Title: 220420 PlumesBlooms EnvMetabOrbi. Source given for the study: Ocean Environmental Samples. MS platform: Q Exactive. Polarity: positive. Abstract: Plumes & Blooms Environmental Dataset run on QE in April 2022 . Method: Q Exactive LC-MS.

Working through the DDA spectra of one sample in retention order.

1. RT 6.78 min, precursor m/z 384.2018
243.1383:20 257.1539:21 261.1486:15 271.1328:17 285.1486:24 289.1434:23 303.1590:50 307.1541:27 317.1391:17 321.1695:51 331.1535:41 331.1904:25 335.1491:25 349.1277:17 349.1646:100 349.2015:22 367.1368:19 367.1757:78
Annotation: Ion C19H30NO7+, likely [M+NH4]+ of C19H26O7; structure open.
Annotated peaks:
  367.1757 = C19H27O7+
  349.1646 = C19H25O6+
  335.1491 = C18H23O6+
  331.1535 = C19H23O5+
  321.1695 = C18H25O5+
  317.1391 = C18H21O5+
  307.1541 = C17H23O5+
  303.1590 = C18H23O4+
  289.1434 = C17H21O4+
  285.1486 = C18H21O3+
  271.1328 = C17H19O3+
  261.1486 = C16H21O3+
  257.1539 = C17H21O2+
  243.1383 = C16H19O2+

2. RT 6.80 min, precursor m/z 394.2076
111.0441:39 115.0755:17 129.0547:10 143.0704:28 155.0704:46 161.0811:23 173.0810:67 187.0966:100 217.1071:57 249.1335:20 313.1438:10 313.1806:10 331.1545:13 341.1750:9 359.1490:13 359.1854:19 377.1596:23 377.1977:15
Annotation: Ion C17H32NO9+, likely [M+NH4]+ of C17H28O9; structure open. Likely class: Carboxylic acids and derivatives.
Chance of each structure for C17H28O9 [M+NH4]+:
  COC(=O)CCCCC(=O)OCCOCCOC(=O)CCCCC(=O)O (in silico): 0.14
  none of these: 0.86
Annotated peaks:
  249.1335 = C11H21O6+
  217.1071 = C10H17O5+
  187.0966 = C9H15O4+
  173.0810 = C8H13O4+
  161.0811 = C7H13O4+
  155.0704 = C8H11O3+
  143.0704 = C7H11O3+
  129.0547 = C6H9O3+
  115.0755 = C6H11O2+
  111.0441 = C6H7O2+

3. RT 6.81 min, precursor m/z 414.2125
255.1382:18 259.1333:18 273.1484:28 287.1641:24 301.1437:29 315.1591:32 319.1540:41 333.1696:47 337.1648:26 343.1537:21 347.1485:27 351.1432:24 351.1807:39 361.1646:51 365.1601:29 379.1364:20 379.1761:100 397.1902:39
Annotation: Ion C20H32NO8+, likely [M+NH4]+ of C20H28O8; structure open.
Annotated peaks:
  379.1761 = C20H27O7+
  365.1601 = C19H25O7+
  361.1646 = C20H25O6+
  351.1807 = C19H27O6+
  351.1432 = C18H23O7+
  347.1485 = C19H23O6+
  343.1537 = C20H23O5+
  337.1648 = C18H25O6+
  333.1696 = C19H25O5+
  319.1540 = C18H23O5+
  315.1591 = C19H23O4+
  301.1437 = C18H21O4+
  287.1641 = C18H23O3+
  273.1484 = C17H21O3+
  255.1382 = C17H19O2+

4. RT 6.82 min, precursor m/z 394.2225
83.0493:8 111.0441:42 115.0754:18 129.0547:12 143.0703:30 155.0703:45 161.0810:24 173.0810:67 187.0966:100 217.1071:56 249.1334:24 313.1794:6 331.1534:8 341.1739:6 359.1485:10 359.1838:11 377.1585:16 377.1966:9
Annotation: Ion C21H32NO6+, likely [M+NH4]+ of C21H28O6; structure open.
Annotated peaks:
  377.1966 = C21H29O6+
  341.1739 = C21H25O4+
  331.1534 = C19H23O5+
  313.1794 = C20H25O3+
  249.1334 = C11H21O6+
  217.1071 = C10H17O5+
  187.0966 = C9H15O4+
  173.0810 = C8H13O4+
  161.0810 = C7H13O4+
  155.0703 = C8H11O3+
  143.0703 = C7H11O3+
  129.0547 = C6H9O3+
  115.0754 = C6H11O2+
  111.0441 = C6H7O2+
  83.0493 = C5H7O+

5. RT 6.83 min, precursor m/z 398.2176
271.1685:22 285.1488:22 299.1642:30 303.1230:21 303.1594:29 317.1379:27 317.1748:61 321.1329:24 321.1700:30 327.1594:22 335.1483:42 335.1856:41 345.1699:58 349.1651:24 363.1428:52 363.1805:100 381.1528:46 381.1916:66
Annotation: Ion C20H32NO7+, likely [M+NH4]+ of C20H28O7; structure open.
Annotated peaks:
  381.1916 = C20H29O7+
  363.1805 = C20H27O6+
  349.1651 = C19H25O6+
  345.1699 = C20H25O5+
  335.1856 = C19H27O5+
  335.1483 = C18H23O6+
  327.1594 = C20H23O4+
  321.1700 = C18H25O5+
  321.1329 = C17H21O6+
  317.1748 = C19H25O4+
  317.1379 = C18H21O5+
  303.1594 = C18H23O4+
  303.1230 = C17H19O5+
  299.1642 = C19H23O3+
  285.1488 = C18H21O3+
  271.1685 = C18H23O2+

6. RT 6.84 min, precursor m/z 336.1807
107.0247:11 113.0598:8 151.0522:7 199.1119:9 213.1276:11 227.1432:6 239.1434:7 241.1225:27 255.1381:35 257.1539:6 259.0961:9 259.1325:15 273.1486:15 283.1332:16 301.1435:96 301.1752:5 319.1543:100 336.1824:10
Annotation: Ion formula C18H26NO5+; adduct and structure open.
Annotated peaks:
  336.1824 = C18H26NO5+ precursor
  319.1543 = C18H23O5+
  301.1435 = C18H21O4+
  283.1332 = C18H19O3+
  273.1486 = C17H21O3+
  259.1325 = C16H19O3+
  259.0961 = C15H15O4+
  257.1539 = C17H21O2+
  255.1381 = C17H19O2+
  241.1225 = C16H17O2+
  239.1434 = C17H19O+
  227.1432 = C16H19O+
  213.1276 = C15H17O+
  199.1119 = C14H15O+
  113.0598 = C6H9O2+

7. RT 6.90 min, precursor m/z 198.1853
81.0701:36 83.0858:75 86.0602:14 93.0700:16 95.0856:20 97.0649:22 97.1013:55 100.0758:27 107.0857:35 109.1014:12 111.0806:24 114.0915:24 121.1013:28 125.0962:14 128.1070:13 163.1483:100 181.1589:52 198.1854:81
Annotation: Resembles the [M+H-H2O]+ spectrum of 3-hydroxylauric acid (CCCCCCCCCC(O)CC(=O)O, m/z 199.1693); the precursor differs by +HN -O. That gives C12H24NO+. Probably O replaced by NH (such as acid to amide); the site is not known.
Annotated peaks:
  198.1854 = C12H24NO+ precursor
  181.1589 = C12H21O+
  163.1483 = C12H19+
  128.1070 = C7H14NO+
  125.0962 = C8H13O+
  121.1013 = C9H13+
  114.0915 = C6H12NO+
  111.0806 = C7H11O+
  109.1014 = C8H13+
  107.0857 = C8H11+
  100.0758 = C5H10NO+
  97.1013 = C7H13+
  97.0649 = C6H9O+
  95.0856 = C7H11+
  93.0700 = C7H9+
  86.0602 = C4H8NO+
  83.0858 = C6H11+
  81.0701 = C6H9+

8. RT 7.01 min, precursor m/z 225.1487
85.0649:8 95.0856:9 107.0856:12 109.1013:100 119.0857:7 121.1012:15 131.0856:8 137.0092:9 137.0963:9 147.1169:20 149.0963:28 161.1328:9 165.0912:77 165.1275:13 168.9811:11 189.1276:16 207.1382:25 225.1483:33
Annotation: Ion C13H21O3+, likely [M+H]+ of C13H20O3; structure open.
Annotated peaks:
  225.1483 = C13H21O3+ precursor
  207.1382 = C13H19O2+
  189.1276 = C13H17O+
  165.1275 = C11H17O+
  165.0912 = C10H13O2+
  161.1328 = C12H17+
  149.0963 = C10H13O+
  147.1169 = C11H15+
  137.0963 = C9H13O+
  131.0856 = C10H11+
  121.1012 = C9H13+
  119.0857 = C9H11+
  109.1013 = C8H13+
  107.0856 = C8H11+
  95.0856 = C7H11+
  85.0649 = C5H9O+

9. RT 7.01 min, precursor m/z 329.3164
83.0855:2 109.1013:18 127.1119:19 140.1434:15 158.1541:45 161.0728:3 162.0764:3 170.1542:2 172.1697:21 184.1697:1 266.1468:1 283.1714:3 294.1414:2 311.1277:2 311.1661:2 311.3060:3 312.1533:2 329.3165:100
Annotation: Ion formula C19H41N2O2+; adduct and structure open.
Annotated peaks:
  329.3165 = C19H41N2O2+ precursor
  311.3060 = C19H39N2O+
  172.1697 = C10H22NO+
  158.1541 = C9H20NO+
  140.1434 = C9H18N+
  127.1119 = C8H15O+
  109.1013 = C8H13+
  83.0855 = C6H11+

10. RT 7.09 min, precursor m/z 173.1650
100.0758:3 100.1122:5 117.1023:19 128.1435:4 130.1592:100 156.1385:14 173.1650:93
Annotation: Ion C9H21N2O+, likely [M+H]+ of C9H20N2O; structure open. Likely class: Organic carbonic acids and derivatives.
Chance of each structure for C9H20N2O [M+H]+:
  1,1-dibutylurea, CCCCN(CCCC)C(N)=O: 0.46
  none of these: 0.54
Annotated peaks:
  173.1650 = C9H21N2O+ precursor
  156.1385 = C9H18NO+
  130.1592 = C8H20N+
  117.1023 = C5H13N2O+
  100.1122 = C6H14N+

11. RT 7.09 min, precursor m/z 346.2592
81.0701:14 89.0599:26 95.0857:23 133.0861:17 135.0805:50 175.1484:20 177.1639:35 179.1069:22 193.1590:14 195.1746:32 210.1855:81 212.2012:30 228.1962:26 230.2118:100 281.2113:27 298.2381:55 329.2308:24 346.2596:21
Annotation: Ion formula C18H36NO5+; adduct and structure open.
Annotated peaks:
  346.2596 = C18H36NO5+ precursor
  298.2381 = C17H32NO3+
  281.2113 = C17H29O3+
  230.2118 = C13H28NO2+
  228.1962 = C13H26NO2+
  212.2012 = C13H26NO+
  210.1855 = C13H24NO+
  195.1746 = C13H23O+
  179.1069 = C11H15O2+
  177.1639 = C13H21+
  175.1484 = C13H19+
  135.0805 = C9H11O+
  95.0857 = C7H11+
  81.0701 = C6H9+

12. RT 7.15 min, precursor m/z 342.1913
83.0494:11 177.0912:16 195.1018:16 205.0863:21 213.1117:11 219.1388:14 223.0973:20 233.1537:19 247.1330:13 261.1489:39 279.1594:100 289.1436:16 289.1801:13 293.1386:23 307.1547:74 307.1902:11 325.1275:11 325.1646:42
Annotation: Ion C17H28NO6+, likely [M+NH4]+ of C17H24O6; structure open.
Annotated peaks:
  325.1646 = C17H25O6+
  307.1547 = C17H23O5+
  293.1386 = C16H21O5+
  289.1436 = C17H21O4+
  279.1594 = C16H23O4+
  261.1489 = C16H21O3+
  247.1330 = C15H19O3+
  233.1537 = C15H21O2+
  223.0973 = C12H15O4+
  219.1388 = C14H19O2+
  213.1117 = C11H17O4+
  195.1018 = C11H15O3+
  177.0912 = C11H13O2+
  83.0494 = C5H7O+

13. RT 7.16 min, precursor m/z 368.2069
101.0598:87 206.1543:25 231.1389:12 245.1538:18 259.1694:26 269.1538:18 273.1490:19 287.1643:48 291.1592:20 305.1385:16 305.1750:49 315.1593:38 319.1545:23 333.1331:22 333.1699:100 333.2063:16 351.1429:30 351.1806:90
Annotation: Ion formula C19H30NO6+; adduct and structure open.
Annotated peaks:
  351.1806 = C19H27O6+
  333.1699 = C19H25O5+
  319.1545 = C18H23O5+
  315.1593 = C19H23O4+
  305.1750 = C18H25O4+
  305.1385 = C17H21O5+
  291.1592 = C17H23O4+
  287.1643 = C18H23O3+
  273.1490 = C17H21O3+
  269.1538 = C18H21O2+
  259.1694 = C17H23O2+
  245.1538 = C16H21O2+
  231.1389 = C15H19O2+
  206.1543 = C13H20NO+
  101.0598 = C5H9O2+

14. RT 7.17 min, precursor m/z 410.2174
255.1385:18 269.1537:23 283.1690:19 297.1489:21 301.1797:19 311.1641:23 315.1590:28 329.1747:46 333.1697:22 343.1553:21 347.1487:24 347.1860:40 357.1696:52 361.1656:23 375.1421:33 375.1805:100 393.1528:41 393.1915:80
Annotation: Ion C21H32NO7+, likely [M+NH4]+ of C21H28O7; structure open.
Annotated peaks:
  393.1915 = C21H29O7+
  375.1805 = C21H27O6+
  361.1656 = C20H25O6+
  357.1696 = C21H25O5+
  347.1860 = C20H27O5+
  347.1487 = C19H23O6+
  343.1553 = C20H23O5+
  333.1697 = C19H25O5+
  329.1747 = C20H25O4+
  315.1590 = C19H23O4+
  311.1641 = C20H23O3+
  301.1797 = C19H25O3+
  297.1489 = C19H21O3+
  283.1690 = C19H23O2+
  269.1537 = C18H21O2+

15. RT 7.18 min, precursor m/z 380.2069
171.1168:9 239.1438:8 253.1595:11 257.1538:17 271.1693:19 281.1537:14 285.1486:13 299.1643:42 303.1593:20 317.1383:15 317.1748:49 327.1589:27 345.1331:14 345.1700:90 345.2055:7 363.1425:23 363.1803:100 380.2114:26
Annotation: Ion C20H30NO6+, likely [M+NH4]+ of C20H26O6; structure open.
Annotated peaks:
  380.2114 = C20H30NO6+ precursor
  363.1803 = C20H27O6+
  345.1700 = C20H25O5+
  327.1589 = C20H23O4+
  317.1748 = C19H25O4+
  317.1383 = C18H21O5+
  303.1593 = C18H23O4+
  299.1643 = C19H23O3+
  285.1486 = C18H21O3+
  281.1537 = C19H21O2+
  271.1693 = C18H23O2+
  257.1538 = C17H21O2+
  253.1595 = C18H21O+
  239.1438 = C17H19O+
  171.1168 = C13H15+

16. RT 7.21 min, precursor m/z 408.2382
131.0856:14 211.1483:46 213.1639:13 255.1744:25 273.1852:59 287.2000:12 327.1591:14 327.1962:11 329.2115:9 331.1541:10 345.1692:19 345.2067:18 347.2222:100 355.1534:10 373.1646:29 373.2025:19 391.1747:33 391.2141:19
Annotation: Ion C22H34NO6+, likely [M+NH4]+ of C22H30O6; structure open.
Annotated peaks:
  373.2025 = C22H29O5+
  347.2222 = C21H31O4+
  345.2067 = C21H29O4+
  345.1692 = C20H25O5+
  331.1541 = C19H23O5+
  329.2115 = C21H29O3+
  327.1962 = C21H27O3+
  327.1591 = C20H23O4+
  287.2000 = C19H27O2+
  273.1852 = C18H25O2+
  255.1744 = C18H23O+
  213.1639 = C16H21+
  211.1483 = C16H19+
  131.0856 = C10H11+

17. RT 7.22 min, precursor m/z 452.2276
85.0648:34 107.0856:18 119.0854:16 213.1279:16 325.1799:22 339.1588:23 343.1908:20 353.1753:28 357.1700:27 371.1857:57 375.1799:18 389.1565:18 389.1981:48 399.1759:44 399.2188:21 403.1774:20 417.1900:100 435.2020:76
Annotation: Ion C23H34NO8+, likely [M+NH4]+ of C23H30O8; structure open.
Annotated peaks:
  435.2020 = C23H31O8+
  417.1900 = C23H29O7+
  375.1799 = C21H27O6+
  371.1857 = C22H27O5+
  357.1700 = C21H25O5+
  353.1753 = C22H25O4+
  343.1908 = C21H27O4+
  339.1588 = C21H23O4+
  325.1799 = C21H25O3+
  213.1279 = C15H17O+
  119.0854 = C9H11+
  107.0856 = C8H11+
  85.0648 = C5H9O+

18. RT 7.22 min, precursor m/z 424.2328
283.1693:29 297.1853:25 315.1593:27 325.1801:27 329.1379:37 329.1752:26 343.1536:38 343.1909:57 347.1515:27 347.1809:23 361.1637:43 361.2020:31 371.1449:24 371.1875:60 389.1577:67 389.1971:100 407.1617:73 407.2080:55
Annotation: Ion C22H34NO7+, likely [M+NH4]+ of C22H30O7; structure open.
Annotated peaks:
  407.2080 = C22H31O7+
  389.1971 = C22H29O6+
  361.2020 = C21H29O5+
  361.1637 = C20H25O6+
  343.1909 = C21H27O4+
  343.1536 = C20H23O5+
  329.1752 = C20H25O4+
  329.1379 = C19H21O5+
  325.1801 = C21H25O3+
  315.1593 = C19H23O4+
  297.1853 = C20H25O2+
  283.1693 = C19H23O2+

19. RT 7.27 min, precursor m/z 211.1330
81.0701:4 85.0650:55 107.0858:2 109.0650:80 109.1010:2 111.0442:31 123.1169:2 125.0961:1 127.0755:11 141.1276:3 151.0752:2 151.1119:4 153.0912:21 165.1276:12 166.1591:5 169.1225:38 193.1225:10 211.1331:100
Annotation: Ion formula C12H19O3+; adduct and structure open.
Annotated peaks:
  211.1331 = C12H19O3+ precursor
  193.1225 = C12H17O2+
  169.1225 = C10H17O2+
  165.1276 = C11H17O+
  153.0912 = C9H13O2+
  151.1119 = C10H15O+
  127.0755 = C7H11O2+
  111.0442 = C6H7O2+
  109.0650 = C7H9O+
  85.0650 = C5H9O+
  81.0701 = C6H9+

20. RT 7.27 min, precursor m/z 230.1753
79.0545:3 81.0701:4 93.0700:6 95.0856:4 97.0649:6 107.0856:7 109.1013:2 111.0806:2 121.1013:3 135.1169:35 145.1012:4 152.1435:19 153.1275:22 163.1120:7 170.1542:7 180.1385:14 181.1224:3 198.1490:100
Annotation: Ion C12H24NO3+, likely [M+H]+ of C12H23NO3; structure open. Likely class: Fatty Acyls.
Annotated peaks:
  198.1490 = C11H20NO2+
  180.1385 = C11H18NO+
  170.1542 = C10H20NO+
  163.1120 = C11H15O+
  153.1275 = C10H17O+
  152.1435 = C10H18N+
  135.1169 = C10H15+
  107.0856 = C8H11+
  97.0649 = C6H9O+
  93.0700 = C7H9+
  81.0701 = C6H9+
